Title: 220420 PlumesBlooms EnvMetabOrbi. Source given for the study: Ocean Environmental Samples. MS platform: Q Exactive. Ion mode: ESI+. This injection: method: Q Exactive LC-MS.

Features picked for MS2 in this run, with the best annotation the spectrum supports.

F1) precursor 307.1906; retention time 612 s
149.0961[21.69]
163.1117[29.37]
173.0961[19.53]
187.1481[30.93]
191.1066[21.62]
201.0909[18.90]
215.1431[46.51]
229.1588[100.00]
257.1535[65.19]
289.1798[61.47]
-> The ion is C18H27O4+. (p = 1.00).
Peak formulas, by exact mass: m/z 289.1798 C18H25O3+; m/z 257.1535 C17H21O2+; m/z 229.1588 C16H21O+; m/z 215.1431 C15H19O+; m/z 191.1066 C12H15O2+; m/z 187.1481 C14H19+; m/z 173.0961 C12H13O+; m/z 163.1117 C11H15O+; m/z 149.0961 C10H13O+

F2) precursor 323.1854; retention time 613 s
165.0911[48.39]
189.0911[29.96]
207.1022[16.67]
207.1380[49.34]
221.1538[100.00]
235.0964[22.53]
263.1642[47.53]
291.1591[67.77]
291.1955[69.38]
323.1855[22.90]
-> The ion is C18H27O5+. (p = 1.00).
Peak formulas, by exact mass: m/z 323.1855 C18H27O5+ (precursor); m/z 291.1591 C17H23O4+; m/z 263.1642 C16H23O3+; m/z 235.0964 C13H15O4+; m/z 221.1538 C14H21O2+; m/z 207.1380 C13H19O2+; m/z 207.1022 C12H15O3+; m/z 189.0911 C12H13O2+; m/z 165.0911 C10H13O2+

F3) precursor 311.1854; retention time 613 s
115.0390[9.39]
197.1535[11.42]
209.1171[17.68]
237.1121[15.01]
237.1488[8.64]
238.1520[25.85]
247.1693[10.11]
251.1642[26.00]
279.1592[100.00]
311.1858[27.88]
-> The ion is C17H27O5+. (p = 0.99).
Peak formulas, by exact mass: m/z 311.1858 C17H27O5+ (precursor); m/z 279.1592 C16H23O4+; m/z 251.1642 C15H23O3+; m/z 247.1693 C16H23O2+; m/z 237.1488 C14H21O3+; m/z 237.1121 C13H17O4+; m/z 209.1171 C12H17O3+; m/z 197.1535 C12H21O2+; m/z 115.0390 C5H7O3+

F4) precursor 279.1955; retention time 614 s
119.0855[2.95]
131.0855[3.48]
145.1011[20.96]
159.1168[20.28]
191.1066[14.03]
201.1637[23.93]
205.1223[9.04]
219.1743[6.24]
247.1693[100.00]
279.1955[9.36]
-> The ion is C17H27O3+. (p = 1.00).
Peak formulas, by exact mass: m/z 279.1955 C17H27O3+ (precursor); m/z 247.1693 C16H23O2+; m/z 219.1743 C15H23O+; m/z 205.1223 C13H17O2+; m/z 201.1637 C15H21+; m/z 191.1066 C12H15O2+; m/z 159.1168 C12H15+; m/z 145.1011 C11H13+

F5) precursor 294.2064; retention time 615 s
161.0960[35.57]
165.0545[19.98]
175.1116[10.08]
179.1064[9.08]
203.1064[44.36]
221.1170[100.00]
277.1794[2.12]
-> The ion is C17H28NO3+. Likely class: Benzene and substituted derivatives. (p = 1.00).
Peak formulas, by exact mass: m/z 221.1170 C13H17O3+; m/z 179.1064 C11H15O2+; m/z 175.1116 C12H15O+; m/z 165.0545 C9H9O3+; m/z 161.0960 C11H13O+

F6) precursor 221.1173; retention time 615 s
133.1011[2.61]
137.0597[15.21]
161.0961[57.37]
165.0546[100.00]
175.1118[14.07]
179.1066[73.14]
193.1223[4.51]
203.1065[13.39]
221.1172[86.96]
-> The ion is C13H17O3+. (p = 1.00).
Peak formulas, by exact mass: m/z 221.1172 C13H17O3+ (precursor); m/z 203.1065 C13H15O2+; m/z 193.1223 C12H17O2+; m/z 179.1066 C11H15O2+; m/z 175.1118 C12H15O+; m/z 165.0546 C9H9O3+; m/z 161.0961 C11H13O+; m/z 137.0597 C8H9O2+

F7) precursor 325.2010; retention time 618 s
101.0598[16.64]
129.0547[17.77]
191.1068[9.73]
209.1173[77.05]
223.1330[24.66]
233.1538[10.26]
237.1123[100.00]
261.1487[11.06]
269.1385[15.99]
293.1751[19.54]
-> Best ion formula, uncertain: C18H29O5+. (p = 0.84).
Peak formulas, by exact mass: m/z 293.1751 C17H25O4+; m/z 269.1385 C14H21O5+; m/z 261.1487 C16H21O3+; m/z 237.1123 C13H17O4+; m/z 233.1538 C15H21O2+; m/z 223.1330 C13H19O3+; m/z 209.1173 C12H17O3+; m/z 191.1068 C12H15O2+; m/z 129.0547 C6H9O3+; m/z 101.0598 C5H9O2+

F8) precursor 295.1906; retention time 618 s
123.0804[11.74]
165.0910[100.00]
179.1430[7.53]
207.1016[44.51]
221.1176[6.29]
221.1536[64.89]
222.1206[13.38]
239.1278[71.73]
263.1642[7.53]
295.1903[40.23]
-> Likely formula C17H26O4 ([M+H]+, ion C17H27O4+). (p = 0.93).
Peak formulas, by exact mass: m/z 295.1903 C17H27O4+ (precursor); m/z 263.1642 C16H23O3+; m/z 239.1278 C13H19O4+; m/z 221.1536 C14H21O2+; m/z 221.1176 C13H17O3+; m/z 207.1016 C12H15O3+; m/z 179.1430 C12H19O+; m/z 165.0910 C10H13O2+; m/z 123.0804 C8H11O+

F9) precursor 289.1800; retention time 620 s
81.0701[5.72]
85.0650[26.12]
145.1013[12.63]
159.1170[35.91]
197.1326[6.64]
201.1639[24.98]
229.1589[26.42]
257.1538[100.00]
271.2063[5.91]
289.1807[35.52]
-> The ion is C18H25O3+. (p = 1.00).
Peak formulas, by exact mass: m/z 289.1807 C18H25O3+ (precursor); m/z 257.1538 C17H21O2+; m/z 229.1589 C16H21O+; m/z 201.1639 C15H21+; m/z 197.1326 C15H17+; m/z 159.1170 C12H15+; m/z 145.1013 C11H13+; m/z 85.0650 C5H9O+; m/z 81.0701 C6H9+

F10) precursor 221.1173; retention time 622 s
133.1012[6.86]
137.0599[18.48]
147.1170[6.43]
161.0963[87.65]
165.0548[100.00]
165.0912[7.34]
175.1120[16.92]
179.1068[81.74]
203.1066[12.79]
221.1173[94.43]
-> The ion is C13H17O3+. (p = 1.00).
Peak formulas, by exact mass: m/z 221.1173 C13H17O3+ (precursor); m/z 203.1066 C13H15O2+; m/z 179.1068 C11H15O2+; m/z 175.1120 C12H15O+; m/z 165.0912 C10H13O2+; m/z 165.0548 C9H9O3+; m/z 161.0963 C11H13O+; m/z 147.1170 C11H15+; m/z 137.0599 C8H9O2+; m/z 133.1012 C10H13+

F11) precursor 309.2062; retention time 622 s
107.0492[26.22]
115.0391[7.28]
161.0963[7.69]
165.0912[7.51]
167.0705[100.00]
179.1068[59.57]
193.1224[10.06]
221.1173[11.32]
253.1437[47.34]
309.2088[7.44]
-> Best ion formula, uncertain: C18H29O4+. (p = 0.84).
Peak formulas, by exact mass: m/z 309.2088 C18H29O4+ (precursor); m/z 253.1437 C14H21O4+; m/z 221.1173 C13H17O3+; m/z 193.1224 C12H17O2+; m/z 179.1068 C11H15O2+; m/z 167.0705 C9H11O3+; m/z 165.0912 C10H13O2+; m/z 161.0963 C11H13O+; m/z 115.0391 C5H7O3+; m/z 107.0492 C7H7O+

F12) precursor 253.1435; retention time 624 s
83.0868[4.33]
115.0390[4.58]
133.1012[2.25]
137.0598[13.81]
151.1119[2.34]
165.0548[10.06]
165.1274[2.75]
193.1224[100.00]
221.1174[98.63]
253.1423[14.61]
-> Likely formula C14H20O4 ([M+H]+, ion C14H21O4+). (p = 0.98).
Peak formulas, by exact mass: m/z 253.1423 C14H21O4+ (precursor); m/z 221.1174 C13H17O3+; m/z 193.1224 C12H17O2+; m/z 165.0548 C9H9O3+; m/z 137.0598 C8H9O2+; m/z 115.0390 C5H7O3+
Chance of each structure for C14H20O4 [M+H]+: COC(=O)CCC(=O)C1=C(C)C(=O)CCC1(C)C (in silico), p=0.09; COC(=O)C1(C)CC2C(=O)CC1(C)C(=O)C2(C)C, p=0.07; none of these, p=0.84

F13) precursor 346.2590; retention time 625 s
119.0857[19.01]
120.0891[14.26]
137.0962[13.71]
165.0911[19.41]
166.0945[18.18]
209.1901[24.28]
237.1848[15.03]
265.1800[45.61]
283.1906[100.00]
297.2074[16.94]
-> Likely formula C18H32O5 ([M+NH4]+, ion C18H36NO5+). (p = 0.94).
Peak formulas, by exact mass: m/z 283.1906 C16H27O4+; m/z 265.1800 C16H25O3+; m/z 237.1848 C15H25O2+; m/z 209.1901 C14H25O+; m/z 165.0911 C10H13O2+; m/z 137.0962 C9H13O+; m/z 119.0857 C9H11+

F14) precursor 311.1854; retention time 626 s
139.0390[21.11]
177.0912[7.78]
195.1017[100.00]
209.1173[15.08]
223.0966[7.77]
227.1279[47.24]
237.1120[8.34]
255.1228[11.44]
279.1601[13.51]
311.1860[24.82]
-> The ion is C17H27O5+. (p = 0.99).
Peak formulas, by exact mass: m/z 311.1860 C17H27O5+ (precursor); m/z 279.1601 C16H23O4+; m/z 255.1228 C13H19O5+; m/z 237.1120 C13H17O4+; m/z 227.1279 C12H19O4+; m/z 223.0966 C12H15O4+; m/z 209.1173 C12H17O3+; m/z 195.1017 C11H15O3+; m/z 177.0912 C11H13O2+; m/z 139.0390 C7H7O3+

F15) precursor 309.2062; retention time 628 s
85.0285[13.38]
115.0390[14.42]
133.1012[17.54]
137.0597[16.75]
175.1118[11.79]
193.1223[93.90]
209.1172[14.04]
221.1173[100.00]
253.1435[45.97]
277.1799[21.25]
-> The ion is C18H29O4+. (p = 1.00).
Peak formulas, by exact mass: m/z 277.1799 C17H25O3+; m/z 253.1435 C14H21O4+; m/z 221.1173 C13H17O3+; m/z 209.1172 C12H17O3+; m/z 193.1223 C12H17O2+; m/z 175.1118 C12H15O+; m/z 137.0597 C8H9O2+; m/z 133.1012 C10H13+; m/z 115.0390 C5H7O3+; m/z 85.0285 C4H5O2+

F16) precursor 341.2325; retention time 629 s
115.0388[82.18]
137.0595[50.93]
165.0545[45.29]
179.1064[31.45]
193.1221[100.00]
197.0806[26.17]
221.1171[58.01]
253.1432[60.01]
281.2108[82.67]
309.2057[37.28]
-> Likely formula C19H32O5 ([M+H]+, ion C19H33O5+). (p = 0.90).
Peak formulas, by exact mass: m/z 309.2057 C18H29O4+; m/z 281.2108 C17H29O3+; m/z 253.1432 C14H21O4+; m/z 197.0806 C10H13O4+; m/z 193.1221 C12H17O2+; m/z 179.1064 C11H15O2+; m/z 165.0545 C9H9O3+; m/z 137.0595 C8H9O2+; m/z 115.0388 C5H7O3+

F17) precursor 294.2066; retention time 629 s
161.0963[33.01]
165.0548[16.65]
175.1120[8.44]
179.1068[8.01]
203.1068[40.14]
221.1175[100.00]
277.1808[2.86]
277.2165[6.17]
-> The ion is C17H28NO3+. (p = 1.00).
Peak formulas, by exact mass: m/z 221.1175 C13H17O3+; m/z 179.1068 C11H15O2+; m/z 175.1120 C12H15O+; m/z 165.0548 C9H9O3+; m/z 161.0963 C11H13O+

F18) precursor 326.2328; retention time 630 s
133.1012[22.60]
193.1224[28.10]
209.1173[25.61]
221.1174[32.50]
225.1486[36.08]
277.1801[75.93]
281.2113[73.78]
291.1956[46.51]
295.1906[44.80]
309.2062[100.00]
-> Likely formula C18H28O4 ([M+NH4]+, ion C18H32NO4+). (p = 0.99).
Peak formulas, by exact mass: m/z 309.2062 C18H29O4+; m/z 295.1906 C17H27O4+; m/z 291.1956 C18H27O3+; m/z 281.2113 C17H29O3+; m/z 277.1801 C17H25O3+; m/z 225.1486 C13H21O3+; m/z 209.1173 C12H17O3+; m/z 193.1224 C12H17O2+; m/z 133.1012 C10H13+

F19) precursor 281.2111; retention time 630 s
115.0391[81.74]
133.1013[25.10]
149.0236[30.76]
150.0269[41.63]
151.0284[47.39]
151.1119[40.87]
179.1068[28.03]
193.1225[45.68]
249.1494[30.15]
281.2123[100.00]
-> The ion is C17H29O3+. (p = 0.96).
Peak formulas, by exact mass: m/z 281.2123 C17H29O3+ (precursor); m/z 193.1225 C12H17O2+; m/z 179.1068 C11H15O2+; m/z 151.1119 C10H15O+; m/z 133.1013 C10H13+; m/z 115.0391 C5H7O3+

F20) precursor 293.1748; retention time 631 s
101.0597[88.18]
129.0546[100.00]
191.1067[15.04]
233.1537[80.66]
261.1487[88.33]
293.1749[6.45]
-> The ion is C17H25O4+. (p = 1.00).
Peak formulas, by exact mass: m/z 293.1749 C17H25O4+ (precursor); m/z 261.1487 C16H21O3+; m/z 233.1537 C15H21O2+; m/z 191.1067 C12H15O2+; m/z 129.0546 C6H9O3+; m/z 101.0597 C5H9O2+

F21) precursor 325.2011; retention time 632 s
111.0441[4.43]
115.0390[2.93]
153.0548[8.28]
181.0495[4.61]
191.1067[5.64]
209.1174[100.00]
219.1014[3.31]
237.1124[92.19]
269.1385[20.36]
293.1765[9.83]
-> Best ion formula, uncertain: C18H29O5+. (p = 0.84).
Peak formulas, by exact mass: m/z 269.1385 C14H21O5+; m/z 237.1124 C13H17O4+; m/z 209.1174 C12H17O3+; m/z 191.1067 C12H15O2+; m/z 181.0495 C9H9O4+; m/z 153.0548 C8H9O3+; m/z 111.0441 C6H7O2+

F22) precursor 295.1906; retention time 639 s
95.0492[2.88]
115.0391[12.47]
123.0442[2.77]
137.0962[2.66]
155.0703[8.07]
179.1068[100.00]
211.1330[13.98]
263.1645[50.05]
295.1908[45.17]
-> The ion is C17H27O4+. (p = 0.99).
Peak formulas, by exact mass: m/z 295.1908 C17H27O4+ (precursor); m/z 263.1645 C16H23O3+; m/z 211.1330 C12H19O3+; m/z 179.1068 C11H15O2+; m/z 155.0703 C8H11O3+; m/z 115.0391 C5H7O3+

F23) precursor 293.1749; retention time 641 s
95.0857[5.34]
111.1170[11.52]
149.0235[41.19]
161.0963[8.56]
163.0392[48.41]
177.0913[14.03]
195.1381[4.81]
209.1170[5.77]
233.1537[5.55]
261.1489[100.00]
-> The ion is C17H25O4+. (p = 0.99).
Peak formulas, by exact mass: m/z 261.1489 C16H21O3+; m/z 233.1537 C15H21O2+; m/z 209.1170 C12H17O3+; m/z 195.1381 C12H19O2+; m/z 177.0913 C11H13O2+; m/z 163.0392 C9H7O3+; m/z 161.0963 C11H13O+; m/z 149.0235 C8H5O3+; m/z 111.1170 C8H15+; m/z 95.0857 C7H11+

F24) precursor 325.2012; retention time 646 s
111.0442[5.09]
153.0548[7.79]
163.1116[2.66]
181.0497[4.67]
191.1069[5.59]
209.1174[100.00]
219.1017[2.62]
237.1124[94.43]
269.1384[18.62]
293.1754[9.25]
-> Best ion formula, uncertain: C18H29O5+. (p = 0.84).
Peak formulas, by exact mass: m/z 293.1754 C17H25O4+; m/z 269.1384 C14H21O5+; m/z 237.1124 C13H17O4+; m/z 209.1174 C12H17O3+; m/z 191.1069 C12H15O2+; m/z 181.0497 C9H9O4+; m/z 153.0548 C8H9O3+; m/z 111.0442 C6H7O2+

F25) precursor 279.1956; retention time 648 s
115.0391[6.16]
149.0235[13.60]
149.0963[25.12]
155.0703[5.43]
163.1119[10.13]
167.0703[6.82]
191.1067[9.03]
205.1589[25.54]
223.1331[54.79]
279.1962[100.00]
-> The ion is C17H27O3+. (p = 1.00).
Peak formulas, by exact mass: m/z 279.1962 C17H27O3+ (precursor); m/z 223.1331 C13H19O3+; m/z 205.1589 C14H21O+; m/z 191.1067 C12H15O2+; m/z 167.0703 C9H11O3+; m/z 163.1119 C11H15O+; m/z 155.0703 C8H11O3+; m/z 149.0963 C10H13O+; m/z 115.0391 C5H7O3+

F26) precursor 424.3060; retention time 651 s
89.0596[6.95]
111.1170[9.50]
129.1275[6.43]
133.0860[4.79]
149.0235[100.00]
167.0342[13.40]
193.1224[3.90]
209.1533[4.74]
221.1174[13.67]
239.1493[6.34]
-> Likely formula C24H38O5 ([M+NH4]+, ion C24H42NO5+). (p = 0.93).
Peak formulas, by exact mass: m/z 221.1174 C13H17O3+; m/z 209.1533 C13H21O2+; m/z 167.0342 C8H7O4+; m/z 149.0235 C8H5O3+; m/z 129.1275 C8H17O+; m/z 111.1170 C8H15+

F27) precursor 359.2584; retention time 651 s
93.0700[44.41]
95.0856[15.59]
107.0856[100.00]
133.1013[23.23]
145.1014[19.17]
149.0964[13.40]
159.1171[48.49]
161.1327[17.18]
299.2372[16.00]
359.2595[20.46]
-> Likely formula C23H34O3 ([M+H]+, ion C23H35O3+). (p = 0.87).
Peak formulas, by exact mass: m/z 359.2595 C23H35O3+ (precursor); m/z 299.2372 C21H31O+; m/z 161.1327 C12H17+; m/z 159.1171 C12H15+; m/z 149.0964 C10H13O+; m/z 145.1014 C11H13+; m/z 133.1013 C10H13+; m/z 107.0856 C8H11+; m/z 95.0856 C7H11+; m/z 93.0700 C7H9+

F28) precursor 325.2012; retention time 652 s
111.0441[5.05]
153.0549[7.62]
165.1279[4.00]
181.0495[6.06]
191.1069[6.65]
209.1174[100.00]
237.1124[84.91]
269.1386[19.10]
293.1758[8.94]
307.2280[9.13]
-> Best ion formula, uncertain: C18H29O5+. (p = 0.84).
Peak formulas, by exact mass: m/z 293.1758 C17H25O4+; m/z 269.1386 C14H21O5+; m/z 237.1124 C13H17O4+; m/z 209.1174 C12H17O3+; m/z 191.1069 C12H15O2+; m/z 181.0495 C9H9O4+; m/z 165.1279 C11H17O+; m/z 153.0549 C8H9O3+; m/z 111.0441 C6H7O2+

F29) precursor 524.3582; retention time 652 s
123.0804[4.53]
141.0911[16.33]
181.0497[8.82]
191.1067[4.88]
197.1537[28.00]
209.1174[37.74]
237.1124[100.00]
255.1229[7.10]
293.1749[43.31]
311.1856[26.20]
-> Best ion formula, uncertain: C29H50NO7+. (p = 0.85).
Peak formulas, by exact mass: m/z 311.1856 C17H27O5+; m/z 293.1749 C17H25O4+; m/z 255.1229 C13H19O5+; m/z 237.1124 C13H17O4+; m/z 209.1174 C12H17O3+; m/z 197.1537 C12H21O2+; m/z 191.1067 C12H15O2+; m/z 181.0497 C9H9O4+; m/z 141.0911 C8H13O2+; m/z 123.0804 C8H11O+

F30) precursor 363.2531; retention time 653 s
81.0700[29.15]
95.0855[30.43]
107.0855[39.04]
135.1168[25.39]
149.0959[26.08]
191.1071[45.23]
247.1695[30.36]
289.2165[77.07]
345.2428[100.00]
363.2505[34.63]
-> The ion is C22H35O4+. (p = 0.99).
Peak formulas, by exact mass: m/z 363.2505 C22H35O4+ (precursor); m/z 345.2428 C22H33O3+; m/z 289.2165 C19H29O2+; m/z 247.1695 C16H23O2+; m/z 191.1071 C12H15O2+; m/z 149.0959 C10H13O+; m/z 135.1168 C10H15+; m/z 107.0855 C8H11+; m/z 95.0855 C7H11+; m/z 81.0700 C6H9+

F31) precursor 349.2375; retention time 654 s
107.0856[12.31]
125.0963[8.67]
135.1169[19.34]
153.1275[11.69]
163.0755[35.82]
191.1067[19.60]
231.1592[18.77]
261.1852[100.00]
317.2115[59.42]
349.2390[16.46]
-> Likely formula C21H32O4 ([M+H]+, ion C21H33O4+). (p = 0.90).
Peak formulas, by exact mass: m/z 349.2390 C21H33O4+ (precursor); m/z 317.2115 C20H29O3+; m/z 261.1852 C17H25O2+; m/z 231.1592 C12H23O4+; m/z 191.1067 C12H15O2+; m/z 163.0755 C10H11O2+; m/z 153.1275 C10H17O+; m/z 135.1169 C10H15+; m/z 125.0963 C8H13O+; m/z 107.0856 C8H11+

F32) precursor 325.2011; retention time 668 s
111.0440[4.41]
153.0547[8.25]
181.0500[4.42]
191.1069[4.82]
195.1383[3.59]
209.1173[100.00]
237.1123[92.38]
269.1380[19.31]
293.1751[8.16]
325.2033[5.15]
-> Best ion formula, uncertain: C18H29O5+. (p = 0.84).
Peak formulas, by exact mass: m/z 325.2033 C18H29O5+ (precursor); m/z 293.1751 C17H25O4+; m/z 269.1380 C14H21O5+; m/z 237.1123 C13H17O4+; m/z 209.1173 C12H17O3+; m/z 191.1069 C12H15O2+; m/z 181.0500 C9H9O4+; m/z 153.0547 C8H9O3+; m/z 111.0440 C6H7O2+

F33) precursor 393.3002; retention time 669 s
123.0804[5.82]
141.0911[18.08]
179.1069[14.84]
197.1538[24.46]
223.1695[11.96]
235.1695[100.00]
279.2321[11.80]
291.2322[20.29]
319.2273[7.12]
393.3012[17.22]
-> The ion is C24H41O4+. (p = 0.97).
Peak formulas, by exact mass: m/z 393.3012 C24H41O4+ (precursor); m/z 319.2273 C20H31O3+; m/z 291.2322 C19H31O2+; m/z 279.2321 C18H31O2+; m/z 235.1695 C15H23O2+; m/z 223.1695 C14H23O2+; m/z 197.1538 C12H21O2+; m/z 179.1069 C11H15O2+; m/z 141.0911 C8H13O2+; m/z 123.0804 C8H11O+

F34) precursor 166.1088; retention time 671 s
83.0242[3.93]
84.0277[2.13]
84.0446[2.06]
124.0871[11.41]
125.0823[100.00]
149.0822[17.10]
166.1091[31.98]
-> The ion is C7H12N5+. (p = 1.00).
Peak formulas, by exact mass: m/z 166.1091 C7H12N5+ (precursor); m/z 149.0822 C7H9N4+; m/z 125.0823 C5H9N4+; m/z 124.0871 C6H10N3+

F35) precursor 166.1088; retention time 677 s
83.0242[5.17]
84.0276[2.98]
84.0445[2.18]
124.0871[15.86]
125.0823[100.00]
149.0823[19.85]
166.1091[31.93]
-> The ion is C7H12N5+. (p = 1.00).
Peak formulas, by exact mass: m/z 166.1091 C7H12N5+ (precursor); m/z 149.0823 C7H9N4+; m/z 125.0823 C5H9N4+; m/z 124.0871 C6H10N3+

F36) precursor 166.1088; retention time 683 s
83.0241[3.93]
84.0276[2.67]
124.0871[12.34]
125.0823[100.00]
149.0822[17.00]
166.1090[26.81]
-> The ion is C7H12N5+. (p = 1.00).
Peak formulas, by exact mass: m/z 166.1090 C7H12N5+ (precursor); m/z 149.0822 C7H9N4+; m/z 125.0823 C5H9N4+; m/z 124.0871 C6H10N3+

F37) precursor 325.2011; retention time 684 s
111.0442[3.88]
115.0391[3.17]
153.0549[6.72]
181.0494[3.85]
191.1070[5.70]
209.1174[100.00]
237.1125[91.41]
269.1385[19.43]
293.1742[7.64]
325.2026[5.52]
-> Best ion formula, uncertain: C18H29O5+. (p = 0.84).
Peak formulas, by exact mass: m/z 325.2026 C18H29O5+ (precursor); m/z 293.1742 C17H25O4+; m/z 269.1385 C14H21O5+; m/z 237.1125 C13H17O4+; m/z 209.1174 C12H17O3+; m/z 191.1070 C12H15O2+; m/z 153.0549 C8H9O3+

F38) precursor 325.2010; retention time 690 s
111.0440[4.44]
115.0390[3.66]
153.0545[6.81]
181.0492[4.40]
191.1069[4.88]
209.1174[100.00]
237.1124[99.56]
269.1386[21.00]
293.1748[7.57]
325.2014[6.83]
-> Best ion formula, uncertain: C18H29O5+. (p = 0.84).
Peak formulas, by exact mass: m/z 325.2014 C18H29O5+ (precursor); m/z 293.1748 C17H25O4+; m/z 269.1386 C14H21O5+; m/z 237.1124 C13H17O4+; m/z 209.1174 C12H17O3+; m/z 191.1069 C12H15O2+; m/z 181.0492 C9H9O4+; m/z 153.0545 C8H9O3+; m/z 111.0440 C6H7O2+
